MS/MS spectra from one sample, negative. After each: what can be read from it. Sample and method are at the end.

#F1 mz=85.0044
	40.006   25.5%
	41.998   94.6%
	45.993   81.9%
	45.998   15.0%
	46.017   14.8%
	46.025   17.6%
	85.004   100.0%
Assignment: Composition C2HN2O2-; not identified further. RT = 815 s CE 35.

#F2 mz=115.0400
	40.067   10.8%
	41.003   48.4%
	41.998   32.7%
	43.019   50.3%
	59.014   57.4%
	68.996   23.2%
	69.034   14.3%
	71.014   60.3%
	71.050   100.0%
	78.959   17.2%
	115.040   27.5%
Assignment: Composition C5H7O3-; not identified further. RT = 813 s CE 35.

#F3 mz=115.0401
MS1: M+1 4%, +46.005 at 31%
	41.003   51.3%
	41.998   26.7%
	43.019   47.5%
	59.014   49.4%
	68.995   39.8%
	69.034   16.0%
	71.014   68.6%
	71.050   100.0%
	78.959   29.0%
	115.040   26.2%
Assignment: Fragments: 71.050 C4H7O-, 71.014 C3H3O2-, 41.003 C2HO-. Composition C5H7O3-; not identified further. RT = 818 s CE 35.

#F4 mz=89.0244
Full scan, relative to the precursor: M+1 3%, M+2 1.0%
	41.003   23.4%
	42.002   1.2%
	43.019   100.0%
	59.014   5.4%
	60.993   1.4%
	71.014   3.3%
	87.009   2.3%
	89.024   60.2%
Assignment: Fragment formulas: 43.019 C2H3O-, 41.003 C2HO-. Composition C3H5O3-; not identified further. RT = 818 s CE 35.

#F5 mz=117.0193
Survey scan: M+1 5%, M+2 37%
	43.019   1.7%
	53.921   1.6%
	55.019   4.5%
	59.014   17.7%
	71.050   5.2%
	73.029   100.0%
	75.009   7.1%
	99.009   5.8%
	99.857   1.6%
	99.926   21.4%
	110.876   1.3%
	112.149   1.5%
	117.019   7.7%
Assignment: Fragment formulas: 99.009 C4H3O3-, 75.009 C2H3O3-, 73.029 C3H5O2-, 59.014 C2H3O2-. Composition C4H5O4-; not identified further. RT = 825 s CE 35.

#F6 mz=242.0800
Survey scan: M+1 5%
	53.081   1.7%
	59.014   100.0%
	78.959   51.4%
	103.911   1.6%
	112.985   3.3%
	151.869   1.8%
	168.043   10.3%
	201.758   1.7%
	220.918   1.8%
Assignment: Fragment formulas: 168.043 C4H11NO4P-, 78.959 O3P-, 59.014 C2H3O2-. Composition C7H17NO6P-; not identified further. RT = 820 s CE 35.

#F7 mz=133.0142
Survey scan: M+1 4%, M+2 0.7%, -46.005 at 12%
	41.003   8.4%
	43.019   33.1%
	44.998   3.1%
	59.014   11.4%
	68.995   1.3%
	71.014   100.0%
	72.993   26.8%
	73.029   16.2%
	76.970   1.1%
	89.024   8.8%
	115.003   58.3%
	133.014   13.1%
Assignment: Neutral losses: H2O (water) to 115.003. Malic acid, C4H6O5, [M-H]-, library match (level 2). SMILES O=C(O)CC(O)C(=O)O No standard was run, so an isomer is possible. Belongs to Organic acids and derivatives > Hydroxy acids and derivatives. RT = 816 s CE 35.

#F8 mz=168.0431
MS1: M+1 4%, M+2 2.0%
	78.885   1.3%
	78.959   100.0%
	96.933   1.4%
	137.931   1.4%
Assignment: Likely formula C4H12NO4P ([M-H]-, ion C4H11NO4P-). RT = 817 s CE 35.
Candidates for C4H12NO4P [M-H]-, with the chance of each: Demanyl phosphate, CN(C)CCOP(=O)(O)O: 37% | (2-amino-2-methylpropyl) dihydrogen phosphate, CC(C)(N)COP(=O)(O)O: 5% | 2-aminoethyl ethyl hydrogen phosphate, CCOP(=O)(O)OCCN (in silico): 3% | something else: 55%

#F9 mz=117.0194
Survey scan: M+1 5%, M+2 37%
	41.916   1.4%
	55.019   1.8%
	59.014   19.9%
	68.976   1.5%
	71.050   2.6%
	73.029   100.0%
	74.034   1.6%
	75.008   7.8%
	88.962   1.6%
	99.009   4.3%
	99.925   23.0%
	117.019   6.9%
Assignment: Assigned ions: 99.009 C4H3O3-, 75.008 C2H3O3-, 73.029 C3H5O2-, 59.014 C2H3O2-. Composition C4H5O4-; not identified further. RT = 816 s CE 35.

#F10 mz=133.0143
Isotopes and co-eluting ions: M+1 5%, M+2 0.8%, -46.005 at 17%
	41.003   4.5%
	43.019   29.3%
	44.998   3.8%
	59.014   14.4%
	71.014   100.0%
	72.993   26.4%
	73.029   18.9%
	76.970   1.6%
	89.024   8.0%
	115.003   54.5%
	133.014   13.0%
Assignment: [M-H]-, C4H6O5, O=C(O)CC(O)C(=O)O, Malic acid [level 2] No standard was run, so an isomer is possible. Belongs to Hydroxy acids and derivatives. RT = 820 s CE 35.

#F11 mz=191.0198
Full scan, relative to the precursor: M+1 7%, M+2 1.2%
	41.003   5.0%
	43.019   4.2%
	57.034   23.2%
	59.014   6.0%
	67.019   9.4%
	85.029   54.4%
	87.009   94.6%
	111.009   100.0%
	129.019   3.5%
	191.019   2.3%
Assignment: Peaks explained: 111.009 C5H3O3-, 87.009 C3H3O3-. [M-H]-, C6H8O7, O=C(O)CC(O)(CC(=O)O)C(=O)O, Citric acid [level 2]. RT = 818 s CE 35.

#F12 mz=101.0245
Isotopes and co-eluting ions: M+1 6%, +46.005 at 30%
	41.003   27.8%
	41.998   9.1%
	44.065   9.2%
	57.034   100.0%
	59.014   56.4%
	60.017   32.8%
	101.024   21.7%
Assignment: Peaks explained: 59.014 C2H3O2-, 57.034 C3H5O-, 41.003 C2HO-. Composition C4H5O3-; not identified further. RT = 821 s CE 35.

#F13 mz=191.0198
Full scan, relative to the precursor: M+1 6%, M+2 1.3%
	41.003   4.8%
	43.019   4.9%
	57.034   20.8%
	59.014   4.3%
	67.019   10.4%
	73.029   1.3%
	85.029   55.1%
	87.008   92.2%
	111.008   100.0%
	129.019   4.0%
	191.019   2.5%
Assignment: Main product ions: 111.008 C5H3O3-, 87.008 C3H3O3-, 85.029 C4H5O2-, 67.019 C4H3O-, 57.034 C3H5O-, 43.019 C2H3O-. [M-H]-, C6H8O7, O=C(O)CC(O)(CC(=O)O)C(=O)O, Citric acid [level 2]. RT = 814 s CE 35.

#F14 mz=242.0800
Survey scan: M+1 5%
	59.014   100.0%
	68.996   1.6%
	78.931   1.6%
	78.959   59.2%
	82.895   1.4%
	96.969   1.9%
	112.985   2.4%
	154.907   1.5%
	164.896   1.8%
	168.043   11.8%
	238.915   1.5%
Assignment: Fragments: 168.043 C4H11NO4P-, 78.959 O3P-, 59.014 C2H3O2-. Composition C7H17NO6P-; not identified further. RT = 815 s CE 35.

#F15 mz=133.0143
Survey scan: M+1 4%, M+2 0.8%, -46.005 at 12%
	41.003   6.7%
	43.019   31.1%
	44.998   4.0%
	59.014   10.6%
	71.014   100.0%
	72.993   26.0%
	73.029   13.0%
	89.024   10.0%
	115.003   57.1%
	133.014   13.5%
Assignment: Losses: H2O (water) to 115.003. [M-H]- of Malic acid (C4H6O5); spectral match. C(C(=O)O)C(O)C(=O)O Isomers are not excluded. Compound class: Organic acids and derivatives / Hydroxy acids and derivatives. RT = 812 s CE 35.

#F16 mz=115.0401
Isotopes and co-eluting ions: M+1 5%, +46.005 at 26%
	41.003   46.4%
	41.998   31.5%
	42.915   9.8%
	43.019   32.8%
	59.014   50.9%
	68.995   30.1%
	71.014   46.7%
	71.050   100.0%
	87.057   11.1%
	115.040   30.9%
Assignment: Main product ions: 71.050 C4H7O-, 59.014 C2H3O2-. Composition C5H7O3-; not identified further. RT = 824 s CE 35.

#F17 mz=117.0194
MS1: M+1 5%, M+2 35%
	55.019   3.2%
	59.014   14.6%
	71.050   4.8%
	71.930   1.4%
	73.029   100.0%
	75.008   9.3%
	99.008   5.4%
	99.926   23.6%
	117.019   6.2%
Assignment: Assigned ions: 75.008 C2H3O3-, 73.029 C3H5O2-, 59.014 C2H3O2-. Composition C4H5O4-; not identified further. RT = 821 s CE 35.

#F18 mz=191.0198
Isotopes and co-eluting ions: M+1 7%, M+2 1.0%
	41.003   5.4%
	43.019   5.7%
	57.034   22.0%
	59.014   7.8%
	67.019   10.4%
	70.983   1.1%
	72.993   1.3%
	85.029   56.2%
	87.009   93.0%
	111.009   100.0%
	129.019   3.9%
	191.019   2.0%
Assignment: Main product ions: 111.009 C5H3O3-, 87.009 C3H3O3-, 85.029 C4H5O2-. C6H8O7, seen as [M-H]-. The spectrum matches Citric acid, O=C(O)CC(O)(CC(=O)O)C(=O)O (MSI level 2). Isomers are not excluded. (Organic acids and derivatives / Carboxylic acids and derivatives). RT = 823 s CE 35.

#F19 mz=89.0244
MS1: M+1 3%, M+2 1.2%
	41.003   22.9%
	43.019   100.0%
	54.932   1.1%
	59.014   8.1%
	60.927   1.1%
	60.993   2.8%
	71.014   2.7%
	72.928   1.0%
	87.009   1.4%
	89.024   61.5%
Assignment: Peaks explained: 43.019 C2H3O-, 41.003 C2HO-. Composition C3H5O3-; not identified further. RT = 828 s CE 35.

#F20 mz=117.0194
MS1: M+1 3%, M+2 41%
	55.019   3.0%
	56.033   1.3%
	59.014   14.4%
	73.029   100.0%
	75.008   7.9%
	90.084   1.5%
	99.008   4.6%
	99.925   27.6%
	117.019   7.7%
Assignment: Fragment formulas: 99.008 C4H3O3-, 75.008 C2H3O3-, 73.029 C3H5O2-, 59.014 C2H3O2-. Composition C4H5O4-; not identified further. RT = 811 s CE 35.

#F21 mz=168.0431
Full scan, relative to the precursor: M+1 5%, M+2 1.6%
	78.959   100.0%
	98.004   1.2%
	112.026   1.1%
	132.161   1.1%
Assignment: Likely formula C4H12NO4P ([M-H]-, ion C4H11NO4P-). RT = 811 s CE 35.
Candidates for C4H12NO4P [M-H]-, with the chance of each: Demanyl phosphate, CN(C)CCOP(=O)(O)O: 37% | (2-amino-2-methylpropyl) dihydrogen phosphate, CC(C)(N)COP(=O)(O)O: 5% | 2-aminoethyl ethyl hydrogen phosphate, CCOP(=O)(O)OCCN (in silico): 3% | something else: 55%

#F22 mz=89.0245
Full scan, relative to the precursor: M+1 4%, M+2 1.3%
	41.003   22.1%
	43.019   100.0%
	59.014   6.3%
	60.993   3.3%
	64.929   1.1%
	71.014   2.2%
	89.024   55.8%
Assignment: Fragments: 59.014 C2H3O2-, 43.019 C2H3O-, 41.003 C2HO-. Composition C3H5O3-; not identified further. RT = 814 s CE 35.

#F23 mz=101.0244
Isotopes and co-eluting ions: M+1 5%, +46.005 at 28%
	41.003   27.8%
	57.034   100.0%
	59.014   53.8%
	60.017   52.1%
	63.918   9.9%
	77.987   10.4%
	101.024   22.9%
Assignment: Peaks explained: 59.014 C2H3O2-, 57.034 C3H5O-, 41.003 C2HO-. Composition C4H5O3-; not identified further. RT = 826 s CE 35.

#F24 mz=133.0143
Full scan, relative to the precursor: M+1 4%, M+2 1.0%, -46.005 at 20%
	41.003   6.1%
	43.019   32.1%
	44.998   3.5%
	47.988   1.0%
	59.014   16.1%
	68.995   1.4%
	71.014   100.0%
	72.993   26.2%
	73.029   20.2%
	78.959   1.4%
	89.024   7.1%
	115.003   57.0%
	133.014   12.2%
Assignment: Fragment formulas: 115.003 C4H3O4-, 89.024 C3H5O3-, 72.993 C2HO3-, 71.014 C3H3O2-, 59.014 C2H3O2-, 43.019 C2H3O-. C4H6O5, seen as [M-H]-. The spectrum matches Malic acid, C(=O)(O)CC(O)C(=O)O (MSI level 2). RT = 825 s CE 35.

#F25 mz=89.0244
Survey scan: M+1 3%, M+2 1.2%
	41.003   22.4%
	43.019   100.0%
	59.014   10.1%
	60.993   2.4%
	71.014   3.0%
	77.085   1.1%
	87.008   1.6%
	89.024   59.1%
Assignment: Main product ions: 59.014 C2H3O2-, 43.019 C2H3O-, 41.003 C2HO-. Composition C3H5O3-; not identified further. RT = 823 s CE 35.

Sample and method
Sample origin: Homo sapiens
Mass spectrometer: Thermo Orbitrap Fusion Lumos Tribrid
Preparation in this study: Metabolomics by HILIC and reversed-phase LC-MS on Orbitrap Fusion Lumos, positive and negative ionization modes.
Method: HILIC negative mode
Health: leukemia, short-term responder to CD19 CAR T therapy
Treatment: untreated control
Material: CAR-T cells
Sample metadata: outcome: Short term responders
Data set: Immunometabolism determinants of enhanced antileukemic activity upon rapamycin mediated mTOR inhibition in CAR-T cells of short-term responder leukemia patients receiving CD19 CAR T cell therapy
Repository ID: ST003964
